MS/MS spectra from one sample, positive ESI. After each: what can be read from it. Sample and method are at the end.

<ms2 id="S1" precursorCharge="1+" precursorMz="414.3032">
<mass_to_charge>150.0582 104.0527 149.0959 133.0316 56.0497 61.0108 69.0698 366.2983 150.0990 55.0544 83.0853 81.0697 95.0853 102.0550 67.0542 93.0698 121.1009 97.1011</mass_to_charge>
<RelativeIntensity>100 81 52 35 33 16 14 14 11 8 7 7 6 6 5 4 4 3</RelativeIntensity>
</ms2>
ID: Fragment formulas: 150.0582 C5H12NO2S+, 149.0959 C10H13O+, 104.0527 C4H10NS+. C23H44NO3S+; most likely C23H43NO3S as [M+H]+. No structure assigned. Estimated probability 0.95. Retention 8.9 min.

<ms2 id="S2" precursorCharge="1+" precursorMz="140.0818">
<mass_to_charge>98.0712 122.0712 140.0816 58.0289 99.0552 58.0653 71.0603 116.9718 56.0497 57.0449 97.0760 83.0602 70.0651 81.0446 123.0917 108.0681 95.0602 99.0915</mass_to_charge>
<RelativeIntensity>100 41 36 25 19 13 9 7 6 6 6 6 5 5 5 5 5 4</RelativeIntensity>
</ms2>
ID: C6H10N3O+; most likely C6H9N3O as [M+H]+. No structure assigned. Estimated probability 0.85. Retention 8.9 min.

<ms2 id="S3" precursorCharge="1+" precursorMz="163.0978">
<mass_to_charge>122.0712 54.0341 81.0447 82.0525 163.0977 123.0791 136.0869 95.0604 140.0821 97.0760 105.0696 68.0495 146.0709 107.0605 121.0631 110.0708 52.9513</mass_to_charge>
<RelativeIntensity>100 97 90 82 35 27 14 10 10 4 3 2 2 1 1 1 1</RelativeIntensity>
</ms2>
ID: Fragment formulas: 122.0712 C6H8N3+, 81.0447 C4H5N2+, 54.0341 C3H4N+. Ion formula C8H11N4+; adduct and structure open. Estimated probability 1.00. Retention 8.9 min.

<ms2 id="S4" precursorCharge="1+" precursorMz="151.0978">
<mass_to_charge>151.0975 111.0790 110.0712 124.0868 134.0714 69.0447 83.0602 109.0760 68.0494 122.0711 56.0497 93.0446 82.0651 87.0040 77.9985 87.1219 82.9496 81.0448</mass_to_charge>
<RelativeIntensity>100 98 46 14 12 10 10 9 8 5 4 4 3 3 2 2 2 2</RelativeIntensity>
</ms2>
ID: Ion formula C7H11N4+; adduct and structure open. Estimated probability 0.99. Retention 8.9 min.

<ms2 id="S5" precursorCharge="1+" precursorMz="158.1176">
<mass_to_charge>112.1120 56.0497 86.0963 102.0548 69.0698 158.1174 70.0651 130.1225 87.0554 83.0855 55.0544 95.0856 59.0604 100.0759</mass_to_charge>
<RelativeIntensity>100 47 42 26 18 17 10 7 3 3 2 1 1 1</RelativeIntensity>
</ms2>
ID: C8H16NO2+; most likely C8H15NO2 as [M+H]+. No structure assigned. Class: Carboxylic acids and derivatives. Estimated probability 0.87. Retention 8.9 min.
Structure candidates for C8H15NO2 [M+H]+, most likely first: 2-(ethenylamino)-4-methylpentanoic acid, C=CNC(CC(C)C)C(=O)O (0.13); 2-methyl-4-(2-methylpropyl)-1,3-oxazolidin-5-one, CC(C)CC1NC(C)OC1=O (0.04); not listed (0.83)

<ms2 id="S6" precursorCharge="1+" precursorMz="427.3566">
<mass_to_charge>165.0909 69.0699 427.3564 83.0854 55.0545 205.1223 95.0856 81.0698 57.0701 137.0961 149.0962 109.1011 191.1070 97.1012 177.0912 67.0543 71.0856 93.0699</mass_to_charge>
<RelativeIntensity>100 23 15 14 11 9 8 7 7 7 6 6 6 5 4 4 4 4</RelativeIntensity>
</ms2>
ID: Ion formula C29H47O2+; adduct and structure open. Estimated probability 0.99. Retention 8.9 min.

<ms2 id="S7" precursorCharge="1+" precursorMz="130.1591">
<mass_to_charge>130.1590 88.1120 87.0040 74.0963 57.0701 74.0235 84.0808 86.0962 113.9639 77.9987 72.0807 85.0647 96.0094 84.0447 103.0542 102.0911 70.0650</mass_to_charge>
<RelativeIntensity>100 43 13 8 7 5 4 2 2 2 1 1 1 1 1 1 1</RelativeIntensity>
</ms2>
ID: Ion formula C8H20N+; adduct and structure open. Estimated probability 1.00. Retention 8.9 min.

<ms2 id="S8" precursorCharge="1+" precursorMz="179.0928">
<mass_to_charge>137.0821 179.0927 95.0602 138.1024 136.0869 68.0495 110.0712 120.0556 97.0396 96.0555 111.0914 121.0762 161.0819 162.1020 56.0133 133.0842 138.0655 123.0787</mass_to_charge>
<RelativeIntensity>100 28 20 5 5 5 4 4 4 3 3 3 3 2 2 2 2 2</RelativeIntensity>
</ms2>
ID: Ion formula C8H11N4O+; adduct and structure open. Estimated probability 1.00. Retention 8.9 min.

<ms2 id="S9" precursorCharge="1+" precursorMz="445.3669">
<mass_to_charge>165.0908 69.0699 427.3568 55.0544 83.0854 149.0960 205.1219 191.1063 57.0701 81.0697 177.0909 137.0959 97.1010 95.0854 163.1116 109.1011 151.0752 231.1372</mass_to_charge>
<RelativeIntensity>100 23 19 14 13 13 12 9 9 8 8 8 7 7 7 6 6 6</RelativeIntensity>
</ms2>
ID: Ion formula C29H49O3+; adduct and structure open. Estimated probability 1.00. Retention 8.9 min.

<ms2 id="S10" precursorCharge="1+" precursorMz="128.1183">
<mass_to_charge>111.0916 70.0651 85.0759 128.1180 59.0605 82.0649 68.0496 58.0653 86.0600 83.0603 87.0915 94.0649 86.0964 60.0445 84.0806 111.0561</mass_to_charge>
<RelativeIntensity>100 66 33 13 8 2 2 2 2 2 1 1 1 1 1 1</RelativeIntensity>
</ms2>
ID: Ion formula C6H14N3+; adduct and structure open. Estimated probability 1.00. Retention 8.9 min.
Structure candidates for C6H13N3 [M+H]+, most likely first: 2-(2-methyl-4,5-dihydroimidazol-1-yl)ethanamine, CC1=NCCN1CCN (0.10); not listed (0.90)

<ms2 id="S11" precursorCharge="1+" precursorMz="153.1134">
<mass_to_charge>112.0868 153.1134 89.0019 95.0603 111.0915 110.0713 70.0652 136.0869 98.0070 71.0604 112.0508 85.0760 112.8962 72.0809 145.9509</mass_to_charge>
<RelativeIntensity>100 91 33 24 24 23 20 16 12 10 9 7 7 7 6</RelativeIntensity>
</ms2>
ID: Assigned ions: 112.0868 C5H10N3+, 95.0603 C5H7N2+. Ion formula C7H13N4+; adduct and structure open. Estimated probability 1.00. Retention 8.9 min.

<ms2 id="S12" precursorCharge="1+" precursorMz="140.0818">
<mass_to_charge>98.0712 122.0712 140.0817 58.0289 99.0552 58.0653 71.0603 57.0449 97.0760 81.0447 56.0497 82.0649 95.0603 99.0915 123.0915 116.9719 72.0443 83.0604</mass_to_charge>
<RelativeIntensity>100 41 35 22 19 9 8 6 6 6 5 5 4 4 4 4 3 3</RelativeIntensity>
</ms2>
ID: Peaks explained: 122.0712 C6H8N3+, 99.0552 C4H7N2O+, 98.0712 C4H8N3+, 71.0603 C3H7N2+, 58.0653 C3H8N+, 58.0289 C2H4NO+. C6H10N3O+; most likely C6H9N3O as [M+H]+. No structure assigned. Estimated probability 0.85. Retention 9.0 min.

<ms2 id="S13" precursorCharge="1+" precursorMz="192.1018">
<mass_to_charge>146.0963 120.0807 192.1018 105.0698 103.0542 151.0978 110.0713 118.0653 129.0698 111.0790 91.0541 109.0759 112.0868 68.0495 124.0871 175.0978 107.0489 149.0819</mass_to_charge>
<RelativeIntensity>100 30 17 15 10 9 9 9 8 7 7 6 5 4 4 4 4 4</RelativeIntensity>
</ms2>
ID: Ion formula C11H14NO2+; adduct and structure open. Estimated probability 1.00. Retention 9.0 min.

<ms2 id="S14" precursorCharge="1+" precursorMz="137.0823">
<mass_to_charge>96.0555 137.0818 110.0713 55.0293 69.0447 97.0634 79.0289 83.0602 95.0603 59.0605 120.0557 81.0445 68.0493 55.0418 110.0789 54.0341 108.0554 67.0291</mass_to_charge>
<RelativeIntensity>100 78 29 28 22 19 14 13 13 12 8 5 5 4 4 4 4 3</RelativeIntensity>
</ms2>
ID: Main product ions: 110.0713 C5H8N3+, 96.0555 C4H6N3+, 55.0293 C2H3N2+. Ion formula C6H9N4+; adduct and structure open. Estimated probability 1.00. Retention 9.0 min.

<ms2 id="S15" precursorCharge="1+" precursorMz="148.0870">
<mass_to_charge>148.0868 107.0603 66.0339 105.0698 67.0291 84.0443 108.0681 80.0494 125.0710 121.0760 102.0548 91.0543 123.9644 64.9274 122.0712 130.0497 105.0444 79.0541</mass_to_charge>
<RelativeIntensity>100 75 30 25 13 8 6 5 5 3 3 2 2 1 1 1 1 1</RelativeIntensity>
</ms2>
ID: Ion formula C8H10N3+; adduct and structure open. Estimated probability 1.00. Retention 9.0 min.

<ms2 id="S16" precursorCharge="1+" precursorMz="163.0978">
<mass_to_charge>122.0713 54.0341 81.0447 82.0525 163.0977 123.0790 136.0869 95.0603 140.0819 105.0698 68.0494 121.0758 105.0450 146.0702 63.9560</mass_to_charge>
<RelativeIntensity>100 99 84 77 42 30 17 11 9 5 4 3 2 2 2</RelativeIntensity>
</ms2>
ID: Main product ions: 122.0713 C6H8N3+, 54.0341 C3H4N+. Ion formula C8H11N4+; adduct and structure open. Estimated probability 1.00. Retention 9.0 min.

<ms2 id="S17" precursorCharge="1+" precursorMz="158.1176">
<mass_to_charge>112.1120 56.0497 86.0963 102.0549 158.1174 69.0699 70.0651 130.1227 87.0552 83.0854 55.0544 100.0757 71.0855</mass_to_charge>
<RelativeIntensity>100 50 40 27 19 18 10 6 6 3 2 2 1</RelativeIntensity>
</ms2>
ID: Fragment formulas: 112.1120 C7H14N+, 86.0963 C5H12N+, 56.0497 C3H6N+. C8H16NO2+; most likely C8H15NO2 as [M+H]+. No structure assigned. Class: Carboxylic acids and derivatives. Estimated probability 0.87. Retention 9.0 min.
Structure candidates for C8H15NO2 [M+H]+, most likely first: 2-(ethenylamino)-4-methylpentanoic acid, C=CNC(CC(C)C)C(=O)O (0.13); 2-methyl-4-(2-methylpropyl)-1,3-oxazolidin-5-one, CC(C)CC1NC(C)OC1=O (0.04); not listed (0.83)

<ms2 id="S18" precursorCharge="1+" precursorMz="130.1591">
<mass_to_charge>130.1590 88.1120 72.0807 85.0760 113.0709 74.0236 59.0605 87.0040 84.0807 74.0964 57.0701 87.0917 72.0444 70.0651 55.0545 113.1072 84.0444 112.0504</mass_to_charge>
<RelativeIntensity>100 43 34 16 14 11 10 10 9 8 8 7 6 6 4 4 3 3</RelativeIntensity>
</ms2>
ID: Peaks explained: 88.1120 C5H14N+, 72.0807 C4H10N+. Ion formula C8H20N+; adduct and structure open. Class: Organonitrogen compounds. Estimated probability 1.00. Retention 9.0 min.

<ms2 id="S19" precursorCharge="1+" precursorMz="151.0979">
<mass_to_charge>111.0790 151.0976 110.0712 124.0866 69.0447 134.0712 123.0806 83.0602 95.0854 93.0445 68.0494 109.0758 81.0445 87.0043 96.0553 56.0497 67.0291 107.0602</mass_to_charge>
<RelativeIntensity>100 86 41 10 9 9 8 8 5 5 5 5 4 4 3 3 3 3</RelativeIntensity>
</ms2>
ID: Ion formula C7H11N4+; adduct and structure open. Estimated probability 1.00. Retention 9.0 min.

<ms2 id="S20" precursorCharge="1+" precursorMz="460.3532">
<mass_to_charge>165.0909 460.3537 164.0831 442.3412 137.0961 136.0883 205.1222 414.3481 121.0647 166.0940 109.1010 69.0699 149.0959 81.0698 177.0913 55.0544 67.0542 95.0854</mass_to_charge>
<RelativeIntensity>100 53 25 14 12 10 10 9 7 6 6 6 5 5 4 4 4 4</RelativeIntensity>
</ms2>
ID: Main product ions: 442.3412 C27H44N3O2+, 165.0909 C10H13O2+. Level 4: C27H45N3O3 | [M+H]+. Retention 9.0 min.

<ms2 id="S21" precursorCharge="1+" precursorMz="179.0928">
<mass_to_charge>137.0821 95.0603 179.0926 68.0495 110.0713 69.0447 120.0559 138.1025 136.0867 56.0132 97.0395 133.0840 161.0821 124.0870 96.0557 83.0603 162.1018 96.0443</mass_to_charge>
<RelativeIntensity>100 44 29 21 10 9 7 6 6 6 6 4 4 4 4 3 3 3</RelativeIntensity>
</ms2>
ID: Ion formula C8H11N4O+; adduct and structure open. Estimated probability 1.00. Retention 9.0 min.

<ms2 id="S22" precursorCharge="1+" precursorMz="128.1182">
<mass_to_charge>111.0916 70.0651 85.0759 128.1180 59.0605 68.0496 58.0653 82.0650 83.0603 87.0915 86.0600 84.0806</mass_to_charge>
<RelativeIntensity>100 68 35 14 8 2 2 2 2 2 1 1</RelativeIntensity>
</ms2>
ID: C6H14N3+; most likely C6H13N3 as [M+H]+. No structure assigned. Estimated probability 0.91. Retention 9.0 min.
Structure candidates for C6H13N3 [M+H]+, most likely first: 2-(2-methyl-4,5-dihydroimidazol-1-yl)ethanamine, CC1=NCCN1CCN (0.23); (2-methyl-1,4,5,6-tetrahydropyrimidin-6-yl)methanamine, CC1=NCCC(CN)N1 (0.06); 2,6-dimethyl-1,4,5,6-tetrahydropyrimidin-4-amine, CC1=NC(N)CC(C)N1 (0.04); not listed (0.67)

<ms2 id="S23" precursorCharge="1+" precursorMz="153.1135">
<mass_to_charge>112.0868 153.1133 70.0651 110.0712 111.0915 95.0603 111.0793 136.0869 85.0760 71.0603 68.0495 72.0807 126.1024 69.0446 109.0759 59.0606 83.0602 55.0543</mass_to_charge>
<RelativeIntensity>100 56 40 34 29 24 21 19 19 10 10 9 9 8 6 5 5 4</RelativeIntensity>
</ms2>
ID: Ion formula C7H13N4+; adduct and structure open. Estimated probability 0.99. Retention 9.0 min.

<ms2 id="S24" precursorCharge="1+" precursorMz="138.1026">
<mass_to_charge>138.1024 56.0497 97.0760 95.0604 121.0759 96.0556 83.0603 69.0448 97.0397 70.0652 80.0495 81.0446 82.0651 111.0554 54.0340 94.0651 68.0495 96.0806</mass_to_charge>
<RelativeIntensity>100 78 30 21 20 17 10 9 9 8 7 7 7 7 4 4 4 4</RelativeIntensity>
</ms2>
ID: Ion formula C7H12N3+; adduct and structure open. Estimated probability 1.00. Retention 9.0 min.

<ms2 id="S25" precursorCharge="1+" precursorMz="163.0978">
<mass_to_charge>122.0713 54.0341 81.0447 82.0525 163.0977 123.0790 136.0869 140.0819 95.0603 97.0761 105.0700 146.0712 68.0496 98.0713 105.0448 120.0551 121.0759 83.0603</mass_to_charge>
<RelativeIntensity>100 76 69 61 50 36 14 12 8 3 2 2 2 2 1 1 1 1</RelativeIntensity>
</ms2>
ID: Fragments: 136.0869 C7H10N3+, 122.0713 C6H8N3+, 81.0447 C4H5N2+, 54.0341 C3H4N+. Ion formula C8H11N4+; adduct and structure open. Estimated probability 1.00. Retention 9.0 min.

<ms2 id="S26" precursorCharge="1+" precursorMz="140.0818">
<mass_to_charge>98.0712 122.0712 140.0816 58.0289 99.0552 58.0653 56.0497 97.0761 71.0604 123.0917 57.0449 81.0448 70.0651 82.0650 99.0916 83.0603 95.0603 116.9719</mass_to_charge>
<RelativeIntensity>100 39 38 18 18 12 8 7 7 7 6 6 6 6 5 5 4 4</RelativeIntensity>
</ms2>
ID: C6H10N3O+; most likely C6H9N3O as [M+H]+. No structure assigned. Estimated probability 0.85. Retention 9.0 min.

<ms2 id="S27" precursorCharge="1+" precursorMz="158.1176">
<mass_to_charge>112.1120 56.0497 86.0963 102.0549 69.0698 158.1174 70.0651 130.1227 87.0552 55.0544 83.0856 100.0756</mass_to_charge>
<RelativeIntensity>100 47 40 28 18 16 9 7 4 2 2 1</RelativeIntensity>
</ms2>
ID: C8H16NO2+; most likely C8H15NO2 as [M+H]+. No structure assigned. Estimated probability 0.87. Retention 9.0 min.
Structure candidates for C8H15NO2 [M+H]+, most likely first: 2-(ethenylamino)-4-methylpentanoic acid, C=CNC(CC(C)C)C(=O)O (0.13); 2-methyl-4-(2-methylpropyl)-1,3-oxazolidin-5-one, CC(C)CC1NC(C)OC1=O (0.04); not listed (0.83)

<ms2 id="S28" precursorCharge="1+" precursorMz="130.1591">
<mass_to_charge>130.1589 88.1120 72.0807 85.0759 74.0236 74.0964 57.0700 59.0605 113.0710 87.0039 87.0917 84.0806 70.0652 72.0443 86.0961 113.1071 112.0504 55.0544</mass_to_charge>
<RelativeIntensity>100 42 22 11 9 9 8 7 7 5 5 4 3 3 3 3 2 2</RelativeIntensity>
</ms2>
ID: Ion formula C8H20N+; adduct and structure open. Estimated probability 1.00. Retention 9.0 min.

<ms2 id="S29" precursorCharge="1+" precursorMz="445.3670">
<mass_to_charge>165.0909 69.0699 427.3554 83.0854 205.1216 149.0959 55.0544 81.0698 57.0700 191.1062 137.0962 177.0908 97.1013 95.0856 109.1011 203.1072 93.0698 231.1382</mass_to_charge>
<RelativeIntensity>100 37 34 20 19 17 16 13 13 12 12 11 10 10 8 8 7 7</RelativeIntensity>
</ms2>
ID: Assigned ions: 427.3554 C29H47O2+, 165.0909 C10H13O2+, 69.0699 C5H9+. Ion formula C29H49O3+; adduct and structure open. Estimated probability 1.00. Retention 9.1 min.

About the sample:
Species: Mus musculus
MS platform: Q Exactive
Study: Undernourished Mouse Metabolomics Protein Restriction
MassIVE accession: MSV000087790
